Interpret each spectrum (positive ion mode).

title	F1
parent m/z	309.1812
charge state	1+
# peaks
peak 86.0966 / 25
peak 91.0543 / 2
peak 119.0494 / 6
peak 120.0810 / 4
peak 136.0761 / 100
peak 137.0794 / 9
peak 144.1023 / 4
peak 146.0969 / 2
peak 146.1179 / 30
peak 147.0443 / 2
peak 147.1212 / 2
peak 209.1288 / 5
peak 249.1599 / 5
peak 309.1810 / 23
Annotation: Level 3: related to the [M+H]+ ion of H-Tyr-Leu-OH, CC(C)CC(NC(=O)C(N)Cc1ccc(O)cc1)C(=O)O, with +CH2 (+14.0157 Da). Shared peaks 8, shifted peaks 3. Likely C16H24N2O4, observed as [M+H]+. Probably one more CH2 (methylated form or homolog); the site is not known. The link is tentative. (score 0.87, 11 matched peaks). RT 2.7 min.
Assigned peaks: 309.1810 C16H25N2O4+ precursor; 249.1599 C14H21N2O2+ (C2H4O2 lost); 146.1179 C7H16NO2+; 144.1023 C7H14NO2+; 136.0761 C8H10NO+; 120.0810 C8H10N+; 119.0494 C8H7O+; 91.0543 C7H7+; 86.0966 C5H12N+

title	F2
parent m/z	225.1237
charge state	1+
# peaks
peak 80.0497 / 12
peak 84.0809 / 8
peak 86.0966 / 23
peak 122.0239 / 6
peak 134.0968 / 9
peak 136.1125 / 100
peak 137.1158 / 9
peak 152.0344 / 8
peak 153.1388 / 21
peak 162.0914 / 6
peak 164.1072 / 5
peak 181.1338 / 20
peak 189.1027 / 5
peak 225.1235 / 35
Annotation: Ion C11H17N2O3+, likely [M+H]+ of C11H16N2O3; structure open. RT 2.2 min.
Assigned peaks: 225.1235 C11H17N2O3+ precursor; 189.1027 C11H13N2O+ (2 H2O lost); 181.1338 C10H17N2O+ (CO2 lost); 164.1072 C10H14NO+ (CH3NO2 lost); 162.0914 C10H12NO+ (CH5NO2 lost); 153.1388 C9H17N2+ (C2O3 lost); 152.0344 C7H6NO3+ (C4H11N lost); 136.1125 C9H14N+ (C2H3NO3 lost); 134.0968 C9H12N+ (C2H5NO3 lost); 122.0239 C6H4NO2+; 86.0966 C5H12N+; 84.0809 C5H10N+; 80.0497 C5H6N+
Structure candidates for C11H16N2O3 [M+H]+, most likely first: NCCCCCn1c(C=O)ccc1C(=O)O (in silico): 12%; none of these: 88%

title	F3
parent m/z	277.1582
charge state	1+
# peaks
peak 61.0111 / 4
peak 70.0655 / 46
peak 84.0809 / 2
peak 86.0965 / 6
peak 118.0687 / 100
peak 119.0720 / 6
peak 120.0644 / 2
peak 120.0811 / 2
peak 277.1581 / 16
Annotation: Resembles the [M+H]+ spectrum of Met-Leu (CSCCC(N)C(=O)NC(CC(C)C)C(=O)O, m/z 263.1424); the precursor differs by +CH2. (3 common, 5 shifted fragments) Likely C12H24N2O3S, observed as [M+H]+. Most simply one more CH2 (methylated form or homolog), position undetermined. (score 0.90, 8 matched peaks). RT 2.1 min.
Assigned peaks: 277.1581 C12H25N2O3S+ precursor; 120.0811 C8H10N+; 118.0687 C5H12NS+; 86.0965 C5H12N+; 84.0809 C5H10N+; 70.0655 C4H8N+; 61.0111 C2H5S+

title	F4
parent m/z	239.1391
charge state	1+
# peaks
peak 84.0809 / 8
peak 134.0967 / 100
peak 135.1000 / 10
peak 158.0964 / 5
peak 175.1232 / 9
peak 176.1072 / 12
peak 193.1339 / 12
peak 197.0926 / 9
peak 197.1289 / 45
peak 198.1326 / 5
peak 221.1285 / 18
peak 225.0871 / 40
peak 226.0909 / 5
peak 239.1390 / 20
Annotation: The ion is C12H19N2O3+. RT 2.3 min.
Assigned peaks: 239.1390 C12H19N2O3+ precursor; 221.1285 C12H17N2O2+ (H2O lost); 197.1289 C10H17N2O2+ (C2H2O lost); 197.0926 C9H13N2O3+ (C3H6 lost); 193.1339 C11H17N2O+ (CH2O2 lost); 176.1072 C11H14NO+ (CH5NO2 lost); 175.1232 C11H15N2+ (CH2O2 + H2O lost); 158.0964 C11H12N+ (CH7NO3 lost); 134.0967 C9H12N+; 84.0809 C5H10N+

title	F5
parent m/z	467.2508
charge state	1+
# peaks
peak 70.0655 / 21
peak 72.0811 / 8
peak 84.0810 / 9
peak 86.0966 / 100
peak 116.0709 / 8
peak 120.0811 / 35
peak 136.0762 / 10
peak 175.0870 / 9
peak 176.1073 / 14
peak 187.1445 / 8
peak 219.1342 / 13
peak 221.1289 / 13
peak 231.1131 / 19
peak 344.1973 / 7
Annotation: Ion C22H35N4O7+, likely [M+H]+ of C22H34N4O7; structure open. RT 2.5 min.
Assigned peaks: 344.1973 C19H26N3O3+; 231.1131 C13H15N2O2+; 221.1289 C12H17N2O2+; 219.1342 C9H19N2O4+; 187.1445 C9H19N2O2+; 176.1073 C11H14NO+; 175.0870 C10H11N2O+; 136.0762 C8H10NO+; 120.0811 C8H10N+; 116.0709 C5H10NO2+; 86.0966 C5H12N+; 84.0810 C5H10N+; 72.0811 C4H10N+; 70.0655 C4H8N+
Structure candidates for C22H34N4O7 [M+H]+, most likely first: CCC(C)C(NC(=O)C(NC(=O)C(N)Cc1ccccc1)C(C)O)C(=O)NC(CO)C(=O)O (in silico): 15%; none of these: 85%

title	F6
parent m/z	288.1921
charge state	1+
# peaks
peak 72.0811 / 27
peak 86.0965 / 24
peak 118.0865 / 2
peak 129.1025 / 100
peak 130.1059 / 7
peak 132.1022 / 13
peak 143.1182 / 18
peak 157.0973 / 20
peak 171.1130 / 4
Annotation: Ion C13H26N3O4+, likely [M+H]+ of C13H25N3O4; structure open. Likely class: Carboxylic acids and derivatives. RT 2.1 min.
Assigned peaks: 171.1130 C8H15N2O2+; 157.0973 C7H13N2O2+; 143.1182 C7H15N2O+; 132.1022 C6H14NO2+; 129.1025 C6H13N2O+; 86.0965 C5H12N+; 72.0811 C4H10N+
Structure candidates for C13H25N3O4 [M+H]+, most likely first: Gly-Val-Leu, CC(C)CC(NC(=O)C(NC(=O)CN)C(C)C)C(=O)O: 32%; Gly-Val-Ile, CCC(C)C(NC(=O)C(NC(=O)CN)C(C)C)C(=O)O: 7%; none of these: 61%

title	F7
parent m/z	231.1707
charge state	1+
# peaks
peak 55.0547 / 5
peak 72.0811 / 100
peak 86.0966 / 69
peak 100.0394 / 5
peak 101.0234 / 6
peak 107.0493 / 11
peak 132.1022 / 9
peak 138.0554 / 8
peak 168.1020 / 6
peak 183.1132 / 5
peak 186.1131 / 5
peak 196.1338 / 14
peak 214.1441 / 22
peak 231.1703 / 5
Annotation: The ion is C11H23N2O3+. Likely class: Carboxylic acids and derivatives. RT 2.5 min.
Assigned peaks: 231.1703 C11H23N2O3+ precursor; 214.1441 C11H20NO3+ (NH3 lost); 196.1338 C11H18NO2+ (H2O + NH3 lost); 186.1131 C9H16NO3+ (C2H7N lost); 183.1132 C9H15N2O2+ (C2H8O lost); 168.1020 C9H14NO2+ (C2H9NO lost); 132.1022 C6H14NO2+ (C5H9NO lost); 107.0493 C7H7O+; 101.0234 C4H5O3+; 100.0394 C4H6NO2+; 86.0966 C5H12N+; 72.0811 C4H10N+; 55.0547 C4H7+

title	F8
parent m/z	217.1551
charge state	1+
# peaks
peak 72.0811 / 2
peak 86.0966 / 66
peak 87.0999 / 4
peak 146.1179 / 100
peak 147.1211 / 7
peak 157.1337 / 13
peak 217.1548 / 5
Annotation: Ion C10H21N2O3+, likely [M+H]+ of C10H20N2O3; structure open. RT 2.1 min.
Assigned peaks: 217.1548 C10H21N2O3+ precursor; 157.1337 C8H17N2O+ (C2H4O2 lost); 146.1179 C7H16NO2+ (C3H5NO lost); 86.0966 C5H12N+

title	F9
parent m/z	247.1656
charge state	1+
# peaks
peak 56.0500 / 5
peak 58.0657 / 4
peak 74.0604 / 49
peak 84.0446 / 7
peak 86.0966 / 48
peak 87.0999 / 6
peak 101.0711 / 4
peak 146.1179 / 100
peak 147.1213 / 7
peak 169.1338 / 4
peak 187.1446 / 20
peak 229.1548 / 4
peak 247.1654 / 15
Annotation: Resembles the [M+H]+ spectrum of Thr-Ile (CCC(C)C(NC(=O)C(N)C(C)O)C(=O)O, m/z 233.1496); the precursor differs by +CH2. 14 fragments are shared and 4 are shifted. So [M+H]+ of C11H22N2O4. Suggests one more CH2 (methylated form or homolog). Treat the relationship as a lead only. RT 2.2 min.
Assigned peaks: 247.1654 C11H23N2O4+ precursor; 229.1548 C11H21N2O3+ (H2O lost); 187.1446 C9H19N2O2+ (C2H4O2 lost); 169.1338 C9H17N2O+ (C2H6O3 lost); 146.1179 C7H16NO2+; 101.0711 C4H9N2O+; 86.0966 C5H12N+; 84.0446 C4H6NO+; 74.0604 C3H8NO+; 58.0657 C3H8N+; 56.0500 C3H6N+

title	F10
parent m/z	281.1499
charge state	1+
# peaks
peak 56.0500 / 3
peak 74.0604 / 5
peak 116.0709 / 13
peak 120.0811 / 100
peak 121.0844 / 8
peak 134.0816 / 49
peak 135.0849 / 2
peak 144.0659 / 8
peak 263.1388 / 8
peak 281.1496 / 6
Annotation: Ion C14H21N2O4+, likely [M+H]+ of C14H20N2O4; structure open. Likely class: Carboxylic acids and derivatives. RT 2.0 min.
Assigned peaks: 281.1496 C14H21N2O4+ precursor; 263.1388 C14H19N2O3+ (H2O lost); 144.0659 C6H10NO3+; 134.0816 C5H12NO3+; 120.0811 C8H10N+; 116.0709 C5H10NO2+; 74.0604 C3H8NO+
Structure candidates for C14H20N2O4 [M+H]+, most likely first: COC(=O)C(NC(=O)C(N)Cc1ccccc1)C(C)O (in silico): 21%; none of these: 79%

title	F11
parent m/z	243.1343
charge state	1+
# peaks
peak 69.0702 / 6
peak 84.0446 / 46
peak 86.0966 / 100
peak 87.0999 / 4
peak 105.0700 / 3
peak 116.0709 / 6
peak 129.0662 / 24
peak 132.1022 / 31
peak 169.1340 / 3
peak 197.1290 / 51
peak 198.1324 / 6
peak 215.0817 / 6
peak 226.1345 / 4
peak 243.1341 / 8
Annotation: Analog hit: Pyroglutamylvaline | CC(C)C(NC(=O)C1CCC(=O)N1)C(=O)O | [M+H]+ | delta +14.0157 | +CH2. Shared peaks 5, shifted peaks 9. Formula C11H18N2O4, [M+H]+. Probably one more CH2 (methylated form or homolog); the site is not known. The scaffold is a hypothesis. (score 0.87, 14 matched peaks). RT 2.2 min.
Assigned peaks: 243.1341 C11H19N2O4+ precursor; 197.1290 C10H17N2O2+ (CH2O2 lost); 169.1340 C9H17N2O+ (C2H2O3 lost); 132.1022 C6H14NO2+; 129.0662 C5H9N2O2+; 116.0709 C5H10NO2+; 86.0966 C5H12N+; 84.0446 C4H6NO+; 69.0702 C5H9+

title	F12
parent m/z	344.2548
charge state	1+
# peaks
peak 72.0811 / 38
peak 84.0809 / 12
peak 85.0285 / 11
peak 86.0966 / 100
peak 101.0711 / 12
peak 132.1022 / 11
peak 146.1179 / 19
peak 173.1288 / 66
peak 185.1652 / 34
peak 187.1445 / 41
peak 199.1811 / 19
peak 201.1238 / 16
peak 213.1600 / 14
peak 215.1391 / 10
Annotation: Ion C17H34N3O4+, likely [M+H]+ of C17H33N3O4; structure open. Likely class: Polypeptides. RT 2.7 min.
Assigned peaks: 215.1391 C10H19N2O3+; 213.1600 C11H21N2O2+; 201.1238 C9H17N2O3+; 199.1811 C11H23N2O+; 187.1445 C9H19N2O2+; 185.1652 C10H21N2O+; 173.1288 C8H17N2O2+; 146.1179 C7H16NO2+; 132.1022 C6H14NO2+; 101.0711 C4H9N2O+; 86.0966 C5H12N+; 85.0285 C4H5O2+; 84.0809 C5H10N+; 72.0811 C4H10N+

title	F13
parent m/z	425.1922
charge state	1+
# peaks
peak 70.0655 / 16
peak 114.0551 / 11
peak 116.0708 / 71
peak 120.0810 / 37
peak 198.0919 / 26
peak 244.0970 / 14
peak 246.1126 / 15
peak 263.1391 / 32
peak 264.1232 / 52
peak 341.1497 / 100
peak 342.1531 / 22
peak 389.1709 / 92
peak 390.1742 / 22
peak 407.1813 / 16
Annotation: Ion C20H29N2O8+, likely [M+H]+ of C20H28N2O8; structure open. RT 2.3 min.
Assigned peaks: 407.1813 C20H27N2O7+ (H2O lost); 389.1709 C20H25N2O6+ (2 H2O lost); 341.1497 C19H21N2O4+ (CH8O4 lost); 264.1232 C14H18NO4+; 263.1391 C14H19N2O3+; 246.1126 C14H16NO3+; 244.0970 C14H14NO3+; 198.0919 C13H12NO+; 120.0810 C8H10N+; 116.0708 C5H10NO2+; 114.0551 C5H8NO2+; 70.0655 C4H8N+
Structure candidates for C20H28N2O8 [M+H]+, most likely first: O=C(CNC(Cc1ccccc1)C(=O)N1CCCC1C(=O)O)C(O)C(O)C(O)CO (in silico): 13%; O=C(O)C1CCCN1C(=O)C(Cc1ccccc1)NCC1(O)OC(CO)C(O)C1O (in silico): 4%; none of these: 83%

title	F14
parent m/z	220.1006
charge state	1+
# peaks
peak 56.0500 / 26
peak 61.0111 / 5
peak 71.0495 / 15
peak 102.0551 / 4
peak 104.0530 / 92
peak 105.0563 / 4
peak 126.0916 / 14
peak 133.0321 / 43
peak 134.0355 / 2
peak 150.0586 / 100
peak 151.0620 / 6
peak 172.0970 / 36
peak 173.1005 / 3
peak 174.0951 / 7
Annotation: C9H17NO3S, seen as [M+H]+. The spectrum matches Met-C4:0, CCCC(=O)NC(CCSC)C(=O)O (MSI level 2). Isomers are not excluded. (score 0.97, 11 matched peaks). RT 2.7 min.
Assigned peaks: 174.0951 C8H16NOS+ (CH2O2 lost); 172.0970 C8H14NO3+ (CH4S lost); 150.0586 C5H12NO2S+ (piece *NC(CCSC)C(=O)O); 133.0321 C5H9O2S+ (piece *C(CCSC)C(=O)O); 126.0916 C7H12NO+ (C2H6O2S lost); 104.0530 C4H10NS+; 102.0551 C4H8NO2+; 71.0495 C4H7O+ (piece *C(=O)CCC); 61.0111 C2H5S+; 56.0500 C3H6N+

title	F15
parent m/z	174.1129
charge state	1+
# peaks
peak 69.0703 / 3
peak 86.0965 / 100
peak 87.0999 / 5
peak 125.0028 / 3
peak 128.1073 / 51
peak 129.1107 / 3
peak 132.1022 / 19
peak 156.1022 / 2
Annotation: C8H15NO3, seen as [M+H]+. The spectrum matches N-acetyl-l-leucine, CC(=O)NC(CC(C)C)C(=O)O (MSI level 2). Could also be N-Acetyl-D-allo-isoleucine (CCC(C)C(NC(C)=O)C(=O)O). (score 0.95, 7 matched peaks). RT 2.3 min.
Assigned peaks: 156.1022 C8H14NO2+ (H2O lost); 132.1022 C6H14NO2+ (C2H2O lost); 128.1073 C7H14NO+ (CH2O2 lost); 86.0965 C5H12N+ (C3H4O3 lost)

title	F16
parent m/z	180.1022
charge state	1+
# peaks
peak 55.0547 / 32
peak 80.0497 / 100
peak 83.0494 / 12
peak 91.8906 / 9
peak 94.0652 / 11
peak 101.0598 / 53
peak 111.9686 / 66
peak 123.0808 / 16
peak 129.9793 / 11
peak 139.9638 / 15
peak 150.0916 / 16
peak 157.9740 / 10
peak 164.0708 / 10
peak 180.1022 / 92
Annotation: The ion is C10H14NO2+. May be an in-source fragment. RT 2.6 min.
Assigned peaks: 180.1022 C10H14NO2+ precursor; 164.0708 C9H10NO2+ (CH4 lost); 150.0916 C9H12NO+ (CH2O lost); 123.0808 C8H11O+ (C2H3NO lost); 101.0598 C5H9O2+ (C5H5N lost); 94.0652 C6H8N+ (C4H6O2 lost); 83.0494 C5H7O+ (C5H7NO lost); 80.0497 C5H6N+; 55.0547 C4H7+

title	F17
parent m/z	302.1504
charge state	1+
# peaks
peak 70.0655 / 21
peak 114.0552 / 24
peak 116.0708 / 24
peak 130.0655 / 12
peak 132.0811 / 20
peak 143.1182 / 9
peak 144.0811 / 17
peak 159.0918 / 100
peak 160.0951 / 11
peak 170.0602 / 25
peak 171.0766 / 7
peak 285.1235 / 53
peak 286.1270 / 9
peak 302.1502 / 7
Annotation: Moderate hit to trp-pro, NC(Cc1c[nH]c2ccccc12)C(=O)N1CCCC1C(=O)O; C16H19N3O3 as [M+H]+. The formula is firmer than the structure. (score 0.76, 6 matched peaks). RT 2.5 min.
Assigned peaks: 302.1502 C16H20N3O3+ precursor; 285.1235 C16H17N2O3+ (NH3 lost); 170.0602 C11H8NO+; 159.0918 C10H11N2+; 144.0811 C10H10N+; 132.0811 C9H10N+

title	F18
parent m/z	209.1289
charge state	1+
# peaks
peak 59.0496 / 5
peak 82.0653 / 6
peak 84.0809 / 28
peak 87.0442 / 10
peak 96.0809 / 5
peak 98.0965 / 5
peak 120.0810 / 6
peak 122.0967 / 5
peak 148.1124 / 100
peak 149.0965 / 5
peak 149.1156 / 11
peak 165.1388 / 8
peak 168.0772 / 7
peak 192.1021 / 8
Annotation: The ion is C11H17N2O2+. RT 2.2 min.
Assigned peaks: 192.1021 C11H14NO2+ (NH3 lost); 165.1388 C10H17N2+ (CO2 lost); 149.0965 C10H13O+ (CH4N2O lost); 148.1124 C10H14N+ (CH3NO2 lost); 122.0967 C8H12N+ (C3H5NO2 lost); 120.0810 C8H10N+ (C3H7NO2 lost); 98.0965 C6H12N+; 96.0809 C6H10N+; 87.0442 C4H7O2+; 84.0809 C5H10N+; 82.0653 C5H8N+; 59.0496 C3H7O+

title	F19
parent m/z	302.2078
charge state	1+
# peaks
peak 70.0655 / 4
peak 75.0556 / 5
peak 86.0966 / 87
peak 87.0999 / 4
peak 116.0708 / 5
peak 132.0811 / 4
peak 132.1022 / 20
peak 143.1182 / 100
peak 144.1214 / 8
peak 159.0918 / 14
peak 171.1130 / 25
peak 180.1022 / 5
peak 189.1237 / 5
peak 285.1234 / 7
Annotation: Ion C14H28N3O4+, likely [M+H]+ of C14H27N3O4; structure open. RT 2.6 min.
Assigned peaks: 189.1237 C8H17N2O3+; 171.1130 C8H15N2O2+; 159.0918 C10H11N2+; 143.1182 C7H15N2O+; 132.1022 C6H14NO2+; 116.0708 C5H10NO2+; 86.0966 C5H12N+; 75.0556 C2H7N2O+
Structure candidates for C14H27N3O4 [M+H]+, most likely first: CC(C)CC(N)C(=O)NCC(=O)NC(CC(C)C)C(=O)O: 13%; Leu-Gly-Ile, CCC(C)C(NC(=O)CNC(=O)C(N)CC(C)C)C(=O)O: 8%; Ile-Gly-Leu, CCC(C)C(N)C(=O)NCC(=O)NC(CC(C)C)C(=O)O: 7%; Ile-Gly-Ile, CCC(C)C(N)C(=O)NCC(=O)NC(C(=O)O)C(C)CC: 5%; none of these: 67%

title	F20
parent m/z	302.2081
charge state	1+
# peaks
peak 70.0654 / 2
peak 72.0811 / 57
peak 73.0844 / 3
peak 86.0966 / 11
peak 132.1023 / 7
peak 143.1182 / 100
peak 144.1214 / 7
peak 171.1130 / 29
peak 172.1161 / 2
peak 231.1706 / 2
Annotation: Ion C14H28N3O4+, likely [M+H]+ of C14H27N3O4; structure open. RT 2.1 min.
Assigned peaks: 171.1130 C8H15N2O2+; 143.1182 C7H15N2O+; 132.1023 C6H14NO2+; 86.0966 C5H12N+; 72.0811 C4H10N+
Structure candidates for C14H27N3O4 [M+H]+, most likely first: Ala-Val-Ile, CCC(C)C(NC(=O)C(NC(=O)C(C)N)C(C)C)C(=O)O: 18%; Ala-Val-Leu, CC(C)CC(NC(=O)C(NC(=O)C(C)N)C(C)C)C(=O)O: 12%; none of these: 70%

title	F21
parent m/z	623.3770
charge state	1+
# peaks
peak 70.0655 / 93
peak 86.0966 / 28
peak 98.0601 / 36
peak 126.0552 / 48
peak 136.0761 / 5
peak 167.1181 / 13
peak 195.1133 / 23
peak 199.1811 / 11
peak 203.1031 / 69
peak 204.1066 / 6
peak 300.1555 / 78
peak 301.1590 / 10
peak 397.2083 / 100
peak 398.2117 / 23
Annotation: Ion C30H51N6O8+, likely [M+H]+ of C30H50N6O8; structure open. RT 2.4 min.
Assigned peaks: 397.2083 C18H29N4O6+; 300.1555 C13H22N3O5+; 203.1031 C8H15N2O4+; 199.1811 C11H23N2O+; 195.1133 C10H15N2O2+; 167.1181 C9H15N2O+; 136.0761 C8H10NO+; 126.0552 C6H8NO2+; 98.0601 C5H8NO+; 86.0966 C5H12N+; 70.0655 C4H8N+

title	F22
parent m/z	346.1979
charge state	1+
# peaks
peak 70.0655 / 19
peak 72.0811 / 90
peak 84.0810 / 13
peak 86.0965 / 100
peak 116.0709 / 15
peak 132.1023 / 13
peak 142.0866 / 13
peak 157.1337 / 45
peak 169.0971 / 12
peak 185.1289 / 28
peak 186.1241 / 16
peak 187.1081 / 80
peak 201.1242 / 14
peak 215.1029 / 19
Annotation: Ion C15H28N3O6+, likely [M+H]+ of C15H27N3O6; structure open. RT 2.2 min.
Assigned peaks: 215.1029 C9H15N2O4+; 201.1242 C9H17N2O3+; 187.1081 C8H15N2O3+; 186.1241 C8H16N3O2+; 185.1289 C9H17N2O2+; 169.0971 C8H13N2O2+; 157.1337 C8H17N2O+; 142.0866 C7H12NO2+; 132.1023 C6H14NO2+; 116.0709 C5H10NO2+; 86.0965 C5H12N+; 84.0810 C5H10N+; 72.0811 C4H10N+; 70.0655 C4H8N+

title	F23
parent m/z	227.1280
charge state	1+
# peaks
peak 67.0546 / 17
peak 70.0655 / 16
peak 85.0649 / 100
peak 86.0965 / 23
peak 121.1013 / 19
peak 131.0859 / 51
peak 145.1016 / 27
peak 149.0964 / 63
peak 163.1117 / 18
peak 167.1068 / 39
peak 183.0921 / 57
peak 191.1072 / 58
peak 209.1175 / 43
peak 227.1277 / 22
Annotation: Formula only (level 4): C12H18O4, [M+H]+. RT 2.3 min.
Assigned peaks: 227.1277 C12H19O4+ precursor; 209.1175 C12H17O3+ (H2O lost); 191.1072 C12H15O2+ (2 H2O lost); 167.1068 C10H15O2+ (C2H4O2 lost); 163.1117 C11H15O+ (CH2O2 + H2O lost); 149.0964 C10H13O+ (C2H6O3 lost); 145.1016 C11H13+ (CH6O4 lost); 131.0859 C10H11+ (C2H8O4 lost); 121.1013 C9H13+; 85.0649 C5H9O+; 67.0546 C5H7+

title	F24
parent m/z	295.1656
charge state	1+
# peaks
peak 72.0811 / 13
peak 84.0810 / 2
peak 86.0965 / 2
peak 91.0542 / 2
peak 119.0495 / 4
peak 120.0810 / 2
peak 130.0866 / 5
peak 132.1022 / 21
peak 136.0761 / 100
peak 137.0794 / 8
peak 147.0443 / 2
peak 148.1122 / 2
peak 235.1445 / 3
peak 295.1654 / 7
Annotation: Ion C15H23N2O4+, likely [M+H]+ of C15H22N2O4; structure open. RT 2.3 min.
Assigned peaks: 295.1654 C15H23N2O4+ precursor; 136.0761 C8H10NO+; 132.1022 C6H14NO2+; 130.0866 C6H12NO2+; 119.0495 C8H7O+; 72.0811 C4H10N+

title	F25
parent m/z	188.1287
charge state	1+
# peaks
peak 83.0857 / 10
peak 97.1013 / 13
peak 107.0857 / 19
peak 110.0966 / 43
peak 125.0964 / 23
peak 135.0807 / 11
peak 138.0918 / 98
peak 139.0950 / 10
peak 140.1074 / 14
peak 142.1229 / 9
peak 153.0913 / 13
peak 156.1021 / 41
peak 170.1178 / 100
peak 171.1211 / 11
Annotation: Ion C9H18NO3+, likely [M+H]+ of C9H17NO3; structure open. RT 2.5 min.
Assigned peaks: 170.1178 C9H16NO2+ (H2O lost); 156.1021 C8H14NO2+ (CH4O lost); 153.0913 C9H13O2+ (H2O + NH3 lost); 142.1229 C8H16NO+ (CH2O2 lost); 140.1074 C8H14NO+ (CH4O2 lost); 138.0918 C8H12NO+ (CH6O2 lost); 135.0807 C9H11O+ (2 H2O + NH3 lost); 125.0964 C8H13O+ (CH5NO2 lost); 110.0966 C7H12N+ (C2H6O3 lost); 107.0857 C8H11+ (CH7NO3 lost); 97.1013 C7H13+ (C2H5NO3 lost); 83.0857 C6H11+

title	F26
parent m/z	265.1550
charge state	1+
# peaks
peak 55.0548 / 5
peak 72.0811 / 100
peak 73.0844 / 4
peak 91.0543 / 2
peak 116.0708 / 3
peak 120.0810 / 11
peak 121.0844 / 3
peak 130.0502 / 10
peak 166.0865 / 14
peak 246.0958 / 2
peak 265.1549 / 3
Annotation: Neutral formula C14H20N2O3 ([M+H]+); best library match Valylphenylalanine, SMILES C(N)(C(=O)NC(Cc1ccccc1)C(=O)O)C(C)C. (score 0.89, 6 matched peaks). RT 2.1 min.
Assigned peaks: 265.1549 C14H21N2O3+ precursor; 166.0865 C9H12NO2+ (piece *NC(Cc1ccccc1)C(=O)O); 120.0810 C8H10N+ phenylalanine immonium; 116.0708 C5H10NO2+; 72.0811 C4H10N+ valine immonium; 55.0548 C4H7+

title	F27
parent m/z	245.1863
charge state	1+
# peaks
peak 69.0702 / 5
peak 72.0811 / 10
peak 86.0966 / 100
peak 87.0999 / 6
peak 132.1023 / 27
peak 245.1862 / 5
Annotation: [M+H]+ of H-Leu-Ile-OH (C12H24N2O3); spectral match. CCC(C)C(NC(=O)C(N)CC(C)C)C(=O)O Isomers are not excluded. RT 2.5 min.
Assigned peaks: 245.1862 C12H25N2O3+ precursor; 132.1023 C6H14NO2+; 86.0966 C5H12N+; 72.0811 C4H10N+; 69.0702 C5H9+

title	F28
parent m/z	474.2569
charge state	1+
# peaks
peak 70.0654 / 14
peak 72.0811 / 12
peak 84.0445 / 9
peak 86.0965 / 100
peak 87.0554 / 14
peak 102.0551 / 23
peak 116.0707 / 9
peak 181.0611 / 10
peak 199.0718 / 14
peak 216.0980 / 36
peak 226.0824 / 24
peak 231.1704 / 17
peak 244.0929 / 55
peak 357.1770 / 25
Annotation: Ion C20H36N5O8+, likely [M+H]+ of C20H35N5O8; structure open. RT 2.3 min.
Assigned peaks: 357.1770 C15H25N4O6+; 244.0929 C9H14N3O5+; 231.1704 C11H23N2O3+; 226.0824 C9H12N3O4+; 216.0980 C8H14N3O4+; 199.0718 C8H11N2O4+; 181.0611 C8H9N2O3+; 116.0707 C5H10NO2+; 102.0551 C4H8NO2+; 87.0554 C3H7N2O+; 86.0965 C5H12N+; 84.0445 C4H6NO+; 72.0811 C4H10N+; 70.0654 C4H8N+
Structure candidates for C20H35N5O8 [M+H]+, most likely first: CC(C)CC(NC(=O)C(CCC(=O)O)NC(=O)C(N)CC(N)=O)C(=O)NC(C(=O)O)C(C)C (in silico): 10%; CCC(C)C(NC(=O)C(CCC(=O)O)NC(=O)C(N)CC(N)=O)C(=O)NC(C(=O)O)C(C)C (in silico): 3%; none of these: 87%

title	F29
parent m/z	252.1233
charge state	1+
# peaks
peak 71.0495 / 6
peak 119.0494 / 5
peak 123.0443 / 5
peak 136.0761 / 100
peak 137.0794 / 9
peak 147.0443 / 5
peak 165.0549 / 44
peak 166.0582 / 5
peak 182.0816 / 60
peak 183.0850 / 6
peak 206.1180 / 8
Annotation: Putatively Tyr-C4:0 (C13H17NO4, [M+H]+): CCCC(=O)NC(Cc1ccc(O)cc1)C(=O)O Regioisomers cannot be ruled out by MS2. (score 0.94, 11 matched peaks). RT 2.6 min.
Assigned peaks: 206.1180 C12H16NO2+ (CH2O2 lost); 182.0816 C9H12NO3+ (piece *NC(Cc1ccc(O)cc1)C(=O)O); 165.0549 C9H9O3+ (piece *C(Cc1ccc(O)cc1)C(=O)O); 147.0443 C9H7O2+; 136.0761 C8H10NO+ tyrosine immonium; 123.0443 C7H7O2+; 119.0494 C8H7O+; 71.0495 C4H7O+ (piece *C(=O)CCC)

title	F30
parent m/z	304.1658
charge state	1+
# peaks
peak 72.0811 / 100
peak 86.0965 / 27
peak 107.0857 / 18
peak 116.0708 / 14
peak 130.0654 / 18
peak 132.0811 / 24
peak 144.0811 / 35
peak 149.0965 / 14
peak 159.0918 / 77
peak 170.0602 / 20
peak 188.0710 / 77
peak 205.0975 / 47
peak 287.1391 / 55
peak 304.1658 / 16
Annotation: Tentative: Val-trp (C16H21N3O3, [M+H]+), CC(C)C(N)C(=O)NC(Cc1c[nH]c2ccccc12)C(=O)O, or a close isomer. RT 2.3 min.
Assigned peaks: 304.1658 C16H22N3O3+ precursor; 287.1391 C16H19N2O3+ (NH3 lost); 205.0975 C11H13N2O2+ (C5H9NO lost); 188.0710 C11H10NO2+; 170.0602 C11H8NO+; 159.0918 C10H11N2+; 144.0811 C10H10N+; 132.0811 C9H10N+; 130.0654 C9H8N+; 116.0708 C5H10NO2+; 86.0965 C5H12N+; 72.0811 C4H10N+

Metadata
Organism or sample type: Homo sapiens
Instrument: Q Exactive
Study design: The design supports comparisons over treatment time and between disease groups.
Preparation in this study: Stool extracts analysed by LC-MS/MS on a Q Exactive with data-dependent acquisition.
Sample: time: week 2; clinical group: inflammatory bowel disease; material: feces
Study: Untargeted Metabolomics Samples UCSD
